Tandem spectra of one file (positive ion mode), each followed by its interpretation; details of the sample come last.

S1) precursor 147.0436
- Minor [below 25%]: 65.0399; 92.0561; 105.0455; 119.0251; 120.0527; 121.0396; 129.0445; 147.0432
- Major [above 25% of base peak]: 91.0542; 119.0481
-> The ion is C9H7O2+. Elutes at 188 s.
Peak assignments: 91.0542 C7H7+ (C2O2 lost) | 119.0481 C8H7O+ (CO lost) | 147.0432 precursor

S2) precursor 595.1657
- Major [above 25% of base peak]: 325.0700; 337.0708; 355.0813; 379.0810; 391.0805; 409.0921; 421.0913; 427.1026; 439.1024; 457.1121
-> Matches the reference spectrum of Vicenin 2. Formula C27H30O15, ion [M+H]+, structure O=c1cc(-c2ccc(O)cc2)oc2c(C3OC(CO)C(O)C(O)C3O)c(O)c(C3OC(CO)C(O)C(O)C3O)c(O)c12. The spectrum does not separate it from 5,7-dihydroxy-3-(4-hydroxyphenyl)-6,8-bis[3,4,5-trihydroxy-6-(hydroxymethyl)oxan-2-yl]chromen-4-one (O=c1c(-c2ccc(O)cc2)coc2c(C3OC(CO)C(O)C(O)C3O)c(O)c(C3OC(CO)C(O)C(O)C3O)c(O)c12). (Flavonoids). Elutes at 200 s.
Peak assignments: 325.0700 C18H13O6+ | 337.0708 C19H13O6+ | 355.0813 C19H15O7+ | 427.1026 C22H19O9+ | 457.1121 C23H21O10+

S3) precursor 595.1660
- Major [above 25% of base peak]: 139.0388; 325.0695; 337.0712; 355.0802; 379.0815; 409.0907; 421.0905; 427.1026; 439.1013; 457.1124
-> The ion is C27H31O15+. Elutes at 202 s.
Peak assignments: 139.0388 C7H7O3+ | 325.0695 C18H13O6+ | 337.0712 C19H13O6+ | 355.0802 C19H15O7+ | 427.1026 C22H19O9+ | 457.1124 C23H21O10+

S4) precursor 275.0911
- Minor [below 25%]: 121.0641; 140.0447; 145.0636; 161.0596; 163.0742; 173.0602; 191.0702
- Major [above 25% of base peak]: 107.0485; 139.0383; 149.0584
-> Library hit: Afzelechin; C15H14O5; [M+H]+; C1(c2ccc(O)cc2)Oc2cc(O)cc(O)c2CC1O. (Phenylpropanoids and polyketides > Flavonoids). Elutes at 206 s.
Peak assignments: 107.0485 C7H7O+ hydroxybenzyl | 121.0641 C8H9O+ | 139.0383 C7H7O3+ | 145.0636 C10H9O+ | 149.0584 C9H9O2+ | 161.0596 C10H9O2+ | 163.0742 C10H11O2+ | 173.0602 C11H9O2+ | 191.0702 C11H11O3+ (C4H4O2 lost)

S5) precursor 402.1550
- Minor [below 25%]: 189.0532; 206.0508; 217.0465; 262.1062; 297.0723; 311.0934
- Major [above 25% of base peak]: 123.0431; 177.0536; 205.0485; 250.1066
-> [M+H]+, C21H23NO7, CCN1C(=O)CCC1c1c(O)cc(O)c2c1OC(c1ccc(O)c(O)c1)C(O)C2, Puerins I-IV [level 2]. Compound class: Flavonoids. Elutes at 215 s.
Peak assignments: 123.0431 C7H7O2+ | 177.0536 C10H9O3+ | 189.0532 C11H9O3+ | 205.0485 C11H9O4+ | 250.1066 C13H16NO4+ | 262.1062 C14H16NO4+ | 311.0934 C21H13NO2+•

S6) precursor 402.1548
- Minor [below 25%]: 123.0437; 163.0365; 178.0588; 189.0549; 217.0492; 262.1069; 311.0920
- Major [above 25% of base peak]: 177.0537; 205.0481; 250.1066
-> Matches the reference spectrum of Puerins I-IV. Formula C21H23NO7, ion [M+H]+, structure CCN1C(=O)CCC1c1c(O)cc(O)c2c1OC(c1ccc(O)c(O)c1)C(O)C2. Compound class: Phenylpropanoids and polyketides / Flavonoids. Elutes at 218 s.
Peak assignments: 123.0437 C7H7O2+ | 177.0537 C10H9O3+ | 189.0549 C11H9O3+ | 205.0481 C11H9O4+ | 250.1066 C13H16NO4+ | 262.1069 C14H16NO4+ | 311.0920 C18H15O5+ (C3H9NO2 lost)

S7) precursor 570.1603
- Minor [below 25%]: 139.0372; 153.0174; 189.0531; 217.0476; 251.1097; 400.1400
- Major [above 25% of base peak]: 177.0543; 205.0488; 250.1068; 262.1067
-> Level 2: Purines V-VIII gallate | C28H27NO12 | [M+H]+ | CCN1C(=O)CCC1c1c(O)cc(O)c2c1OC(c1cc(O)c(O)c(O)c1)C(OC(=O)c1cc(O)c(O)c(O)c1)C2. Elutes at 220 s.
Peak assignments: 153.0174 C7H5O4+ from *C(=O)c1cc(O)c(O)c(O)c1 | 177.0543 C10H9O3+ | 189.0531 C11H9O3+ | 205.0488 C11H9O4+ | 250.1068 C13H16NO4+ | 262.1067 C14H16NO4+ | 400.1400 C21H22NO7+

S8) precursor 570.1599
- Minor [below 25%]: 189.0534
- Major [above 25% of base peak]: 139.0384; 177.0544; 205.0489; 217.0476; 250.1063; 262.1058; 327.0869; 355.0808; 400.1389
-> Neutral formula C28H27NO12 ([M+H]+); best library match Purines V-VIII gallate, SMILES C1CC(c2c(O)cc(O)c3c2OC(c2cc(O)c(O)c(O)c2)C(OC(=O)c2cc(O)c(O)c(O)c2)C3)N(CC)C1=O. Elutes at 228 s.
Peak assignments: 139.0384 C7H7O3+ | 177.0544 C10H9O3+ | 189.0534 C11H9O3+ | 205.0489 C11H9O4+ | 217.0476 C12H9O4+ | 250.1063 C13H16NO4+ | 262.1058 C14H16NO4+ | 327.0869 C18H15O6+ | 355.0808 C19H15O7+ | 400.1389 C21H22NO7+

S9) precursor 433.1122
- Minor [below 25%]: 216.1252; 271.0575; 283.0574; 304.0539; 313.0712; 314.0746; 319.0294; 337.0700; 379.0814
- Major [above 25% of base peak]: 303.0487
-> The ion is C21H21O10+. Likely class: Flavonoids. Elutes at 233 s.
Peak assignments: 303.0487 C15H11O7+ | 313.0712 C17H13O6+ | 337.0700 C19H13O6+ (C2H8O4 lost) | 379.0814 C21H15O7+ (3 H2O lost)

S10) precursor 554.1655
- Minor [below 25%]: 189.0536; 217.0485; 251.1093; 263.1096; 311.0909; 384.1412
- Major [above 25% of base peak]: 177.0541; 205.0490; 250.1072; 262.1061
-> C28H27NO11, [M+H]+: Purines I-IV gallate or an isomer (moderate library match). Oc1cc(C2Oc3c(c(O)cc(O)c3C3CCC(=O)N3CC)CC2OC(=O)c2cc(O)c(O)c(O)c2)ccc1O. Elutes at 240 s.
Peak assignments: 177.0541 C10H9O3+ | 189.0536 C11H9O3+ | 205.0490 C11H9O4+ | 250.1072 C13H16NO4+ | 262.1061 C14H16NO4+ | 384.1412 C21H22NO6+

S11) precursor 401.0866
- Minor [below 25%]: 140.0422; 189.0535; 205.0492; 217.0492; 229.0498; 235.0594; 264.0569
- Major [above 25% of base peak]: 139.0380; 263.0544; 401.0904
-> Likely formula C20H16O9 ([M+H]+, ion C20H17O9+). Likely class: Flavonoids. Elutes at 249 s.
Possible structures for C20H16O9 [M+H]+ (probability): Theaflagallin, O=c1cc(C2Oc3cc(O)cc(O)c3CC2O)cc2cc(O)c(O)c(O)c2c1O: 38% | O=c1ccc2c(C3Oc4cc(O)cc(O)c4CC3O)cc(O)c(O)c2c(O)c1O: 32% | not listed: 30%
Peak assignments: 139.0380 C7H7O3+ | 189.0535 C11H9O3+ | 205.0492 C11H9O4+ | 217.0492 C12H9O4+ | 229.0498 C13H9O4+ | 235.0594 C12H11O5+ | 263.0544 C13H11O6+

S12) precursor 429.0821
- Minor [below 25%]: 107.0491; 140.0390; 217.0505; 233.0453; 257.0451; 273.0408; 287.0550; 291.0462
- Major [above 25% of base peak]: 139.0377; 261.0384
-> Likely formula C21H16O10 ([M+H]+, ion C21H17O10+). Elutes at 253 s.
Possible structures for C21H16O10 [M+H]+ (probability): Theaflavic acid, O=C(O)c1cc(O)c(=O)c2c(O)c(O)cc(C3Oc4cc(O)cc(O)c4CC3O)c2c1: 38% | O=C(O)c1cc(O)c(=O)c2c(O)c(O)c(O)c(C3COc4cc(O)cc(O)c4C3)c2c1: 7% | O=COc1cc(=O)c(O)c2c(O)c(O)cc(C3Oc4cc(O)cc(O)c4CC3O)c2c1: 4% | O=C1C=C(C2Oc3cc(O)cc(O)c3CC2O)C2c3cc(O)c(O)c(O)c3C(=O)C12O: 3% | not listed: 48%
Peak assignments: 107.0491 C7H7O+ | 139.0377 C7H7O3+ | 257.0451 C14H9O5+ | 261.0384 C13H9O6+ | 287.0550 C15H11O6+

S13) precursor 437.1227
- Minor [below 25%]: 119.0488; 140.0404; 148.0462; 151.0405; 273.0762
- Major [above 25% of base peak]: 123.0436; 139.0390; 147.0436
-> Likely formula C24H20O8 ([M+H]+, ion C24H21O8+). Likely class: Flavonoids. Elutes at 269 s.
Possible structures for C24H20O8 [M+H]+ (probability): O=C(C=Cc1ccc(O)cc1)OC1Cc2c(O)cc(O)cc2OC1c1ccc(O)c(O)c1 (in silico): 20% | not listed: 80%
Peak assignments: 123.0436 C7H7O2+ | 139.0390 C7H7O3+ | 147.0436 C9H7O2+ | 273.0762 C15H13O5+

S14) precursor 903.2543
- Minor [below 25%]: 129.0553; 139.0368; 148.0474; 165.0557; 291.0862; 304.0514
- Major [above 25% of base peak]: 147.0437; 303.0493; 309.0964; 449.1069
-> The ion is C42H47O22+. Likely class: Flavonoids. Elutes at 274 s.
Peak assignments: 147.0437 C9H7O2+ | 291.0862 C15H15O6+ | 303.0493 C15H11O7+ | 309.0964 C15H17O7+ | 449.1069 C21H21O11+

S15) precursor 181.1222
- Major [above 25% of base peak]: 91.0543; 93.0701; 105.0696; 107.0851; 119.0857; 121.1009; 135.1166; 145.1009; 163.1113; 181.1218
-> C11H16O2, [M+H]+: Dihydroactinidiolide or an isomer (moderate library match). CC1(C)CCCC2(C)OC(=O)C=C12. Belongs to Organoheterocyclic compounds > Benzofurans. Elutes at 308 s.
Peak assignments: 91.0543 C7H7+ (C4H10O2 lost) | 93.0701 C7H9+ (C4H8O2 lost) | 105.0696 C8H9+ (C3H8O2 lost) | 107.0851 C8H11+ (C3H6O2 lost) | 119.0857 C9H11+ (C2H6O2 lost) | 121.1009 C9H13+ (C2H4O2 lost) | 135.1166 C10H15+ (CH2O2 lost) | 145.1009 C11H13+ (2 H2O lost) | 163.1113 C11H15O+ (H2O lost) | 181.1218 precursor

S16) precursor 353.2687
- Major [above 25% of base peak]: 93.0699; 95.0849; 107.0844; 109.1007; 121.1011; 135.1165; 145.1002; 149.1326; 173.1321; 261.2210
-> The ion is C21H37O4+. Likely class: Fatty Acyls. Elutes at 386 s.
Peak assignments: 93.0699 C7H9+ | 95.0849 C7H11+ | 107.0844 C8H11+ | 109.1007 C8H13+ | 121.1011 C9H13+ | 135.1165 C10H15+ | 145.1002 C11H13+ | 149.1326 C11H17+ | 173.1321 C13H17+ | 261.2210 C18H29O+ (C3H8O3 lost)

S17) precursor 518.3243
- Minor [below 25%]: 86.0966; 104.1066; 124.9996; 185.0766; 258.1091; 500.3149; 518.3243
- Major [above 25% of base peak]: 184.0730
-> LPC 18:3, C26H48NO7P, [M+H]+; lysophosphatidylcholine by its class-specific fragments. Elutes at 391 s.
Peak assignments: 86.0966 C5H12N+ | 104.1066 C5H14NO+ | 124.9996 C2H6O4P+ | 184.0730 C5H15NO4P+ | 518.3243 precursor

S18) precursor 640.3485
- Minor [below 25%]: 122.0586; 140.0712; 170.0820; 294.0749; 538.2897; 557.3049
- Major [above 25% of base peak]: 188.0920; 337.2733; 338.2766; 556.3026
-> Likely formula C29H54NO12P ([M+H]+, ion C29H55NO12P+). Likely class: Glycerophospholipids. Elutes at 398 s.
Possible structures for C29H54NO12P [M+H]+ (probability): CCCCCC=CCC=CCCCCCCCC(=O)OCC(O)COP(=O)(O)OCCNCC1(O)OCC(O)C(O)C1O: 44% | CCCCCC=CCC=CCCCCCCCC(=O)OC(CO)COP(=O)(O)OCCNCC1(O)OCC(O)C(O)C1O: 27% | Hexosyl LPE 18:2, CCCCCC=CCC=CCCCCCCCC(=O)OC(CO)COP(=O)(O)OCCNC1OC(CO)C(O)C(O)C1O: 6% | not listed: 23%
Peak assignments: 140.0712 C7H10NO2+ | 188.0920 C8H14NO4+ | 294.0749 C17H12NO4+ | 337.2733 C21H37O3+ | 538.2897 C28H45NO7P+ | 556.3026 C28H47NO8P+ (CH8O4 lost)

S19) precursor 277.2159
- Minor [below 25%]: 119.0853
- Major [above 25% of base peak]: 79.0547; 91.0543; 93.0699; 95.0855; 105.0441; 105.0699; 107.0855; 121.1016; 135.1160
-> The ion is C18H29O2+. Likely class: Fatty Acyls. May be an in-source fragment. Elutes at 401 s.
Peak assignments: 79.0547 C6H7+ | 91.0543 C7H7+ | 93.0699 C7H9+ | 95.0855 C7H11+ | 105.0699 C8H9+ | 107.0855 C8H11+ | 119.0853 C9H11+ | 121.1016 C9H13+ | 135.1160 C10H15+

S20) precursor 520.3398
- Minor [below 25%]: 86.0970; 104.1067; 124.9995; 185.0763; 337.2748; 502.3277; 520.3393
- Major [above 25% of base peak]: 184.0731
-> Fragments are those of a lysophosphatidylcholine. Mass fits LPC 18:2, C26H50NO7P, as [M+H]+. Elutes at 409 s.
Peak assignments: 104.1067 C5H14NO+ | 124.9995 C2H6O4P+ | 184.0731 C5H15NO4P+ | 520.3393 precursor

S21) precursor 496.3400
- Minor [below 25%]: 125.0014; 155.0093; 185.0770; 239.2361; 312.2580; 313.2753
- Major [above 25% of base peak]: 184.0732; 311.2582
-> The ion is C24H51NO7P+. Likely class: Glycerophospholipids. Elutes at 415 s.
Peak assignments: 155.0093 C3H8O5P+ | 184.0732 C5H15NO4P+ | 239.2361 C16H31O+ | 311.2582 C19H35O3+ | 313.2753 C22H35N+•

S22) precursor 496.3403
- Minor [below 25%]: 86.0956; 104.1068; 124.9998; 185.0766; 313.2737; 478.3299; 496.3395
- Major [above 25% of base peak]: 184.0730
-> Fragments are those of a lysophosphatidylcholine. Mass fits LPC 16:0, C24H50NO7P, as [M+H]+. Elutes at 419 s.
Peak assignments: 104.1068 C5H14NO+ | 124.9998 C2H6O4P+ | 184.0730 C5H15NO4P+ | 313.2737 C19H37O3+ | 478.3299 C24H49NO6P+ (H2O lost) | 496.3395 precursor

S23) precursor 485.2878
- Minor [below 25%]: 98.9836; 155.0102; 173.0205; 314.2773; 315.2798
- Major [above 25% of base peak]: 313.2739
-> Lipid LPG 16:0 (C22H45O9P, [M+H]+), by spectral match. Compound class: lysophosphatidylglycerol. Elutes at 424 s.
Peak assignments: 155.0102 C3H8O5P+ | 173.0205 C3H10O6P+ | 313.2739 C19H37O3+

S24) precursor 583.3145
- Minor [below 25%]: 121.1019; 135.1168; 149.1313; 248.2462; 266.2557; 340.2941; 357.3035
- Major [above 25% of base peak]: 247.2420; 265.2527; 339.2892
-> Likely formula C27H50O11S ([M+H]+, ion C27H51O11S+). Likely class: Glycerolipids. Elutes at 428 s.
Peak assignments: 135.1168 C10H15+ | 149.1313 C11H17+ | 247.2420 C18H31+ | 265.2527 C18H33O+ | 339.2892 C21H39O3+

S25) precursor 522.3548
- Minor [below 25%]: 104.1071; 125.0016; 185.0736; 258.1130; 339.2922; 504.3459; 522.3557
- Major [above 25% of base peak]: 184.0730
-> lysophosphatidylcholine; LPC 18:1; C26H52NO7P; [M+H]+. Elutes at 433 s.
Peak assignments: 104.1071 C5H14NO+ | 184.0730 C5H15NO4P+ | 504.3459 C26H51NO6P+ (H2O lost) | 522.3557 precursor

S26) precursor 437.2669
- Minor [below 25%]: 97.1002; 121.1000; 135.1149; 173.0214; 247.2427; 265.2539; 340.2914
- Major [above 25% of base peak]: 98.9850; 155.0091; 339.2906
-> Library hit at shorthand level: LPA 18:1 | C21H41O7P | [M+H]+. Belongs to lysophosphatidic acid. Elutes at 454 s.
Peak assignments: 97.1002 C7H13+ | 121.1000 C9H13+ | 155.0091 C3H8O5P+ | 173.0214 C3H10O6P+ | 247.2427 C18H31+

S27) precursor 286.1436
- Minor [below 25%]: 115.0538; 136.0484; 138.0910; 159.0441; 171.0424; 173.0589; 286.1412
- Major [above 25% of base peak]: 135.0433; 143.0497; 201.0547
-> C17H19NO3, seen as [M+H]+. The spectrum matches Piperine, O=C(C=CC=Cc1ccc2c(c1)OCO2)N1CCCCC1 (MSI level 2). (Alkaloids and derivatives). Elutes at 502 s.
Peak assignments: 115.0538 C9H7+ | 135.0433 C8H7O2+ | 143.0497 C10H7O+ | 159.0441 C10H7O2+ | 173.0589 C11H9O2+ from *C=CC=Cc1ccc2c(c1)OCO2 | 201.0547 C12H9O3+ from *C(=O)C=CC=Cc1ccc2c(c1)OCO2 | 286.1412 precursor

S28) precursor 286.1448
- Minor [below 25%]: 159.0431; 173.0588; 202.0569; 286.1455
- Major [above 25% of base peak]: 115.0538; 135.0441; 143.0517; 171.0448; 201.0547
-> C17H19NO3, seen as [M+H]+. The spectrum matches Piperine, O=C(C=CC=Cc1ccc2c(c1)OCO2)N1CCCCC1 (MSI level 2). Compound class: Alkaloids and derivatives. Elutes at 504 s.
Peak assignments: 115.0538 C9H7+ | 135.0441 C8H7O2+ | 159.0431 C10H7O2+ | 173.0588 C11H9O2+ from *C=CC=Cc1ccc2c(c1)OCO2 | 201.0547 C12H9O3+ from *C(=O)C=CC=Cc1ccc2c(c1)OCO2 | 286.1455 precursor

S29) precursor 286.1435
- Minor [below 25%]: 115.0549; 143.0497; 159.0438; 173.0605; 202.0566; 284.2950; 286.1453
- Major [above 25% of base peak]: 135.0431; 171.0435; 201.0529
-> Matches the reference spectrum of Piperine. Formula C17H19NO3, ion [M+H]+, structure O=C(C=CC=Cc1ccc2c(c1)OCO2)N1CCCCC1. Compound class: Alkaloids and derivatives. Elutes at 534 s.
Peak assignments: 135.0431 C8H7O2+ | 143.0497 C10H7O+ | 159.0438 C10H7O2+ | 171.0435 C11H7O2+ | 201.0529 C12H9O3+ from *C(=O)C=CC=Cc1ccc2c(c1)OCO2 | 286.1453 precursor

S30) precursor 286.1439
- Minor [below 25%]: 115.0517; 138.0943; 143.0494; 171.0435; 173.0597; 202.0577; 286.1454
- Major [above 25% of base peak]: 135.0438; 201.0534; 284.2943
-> Piperine, C17H19NO3, [M+H]+, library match (level 2). SMILES O=C(C=CC=Cc1ccc2c(c1)OCO2)N1CCCCC1. (Alkaloids and derivatives). Elutes at 544 s.
Peak assignments: 135.0438 C8H7O2+ | 143.0494 C10H7O+ | 171.0435 C11H7O2+ | 173.0597 C11H9O2+ from *C=CC=Cc1ccc2c(c1)OCO2 | 201.0534 C12H9O3+ from *C(=O)C=CC=Cc1ccc2c(c1)OCO2 | 286.1454 precursor

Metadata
Source given for the study: food metagenome
Instrument: maXis
Method: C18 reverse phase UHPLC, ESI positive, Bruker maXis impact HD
Extract: ethanol-water (19:1)
Material: Tea_leaf_unsweetened
Setting: solid material, frozen
Food category: food_source_plant
Data set: GFOP - Food - Beverage - Data set 1
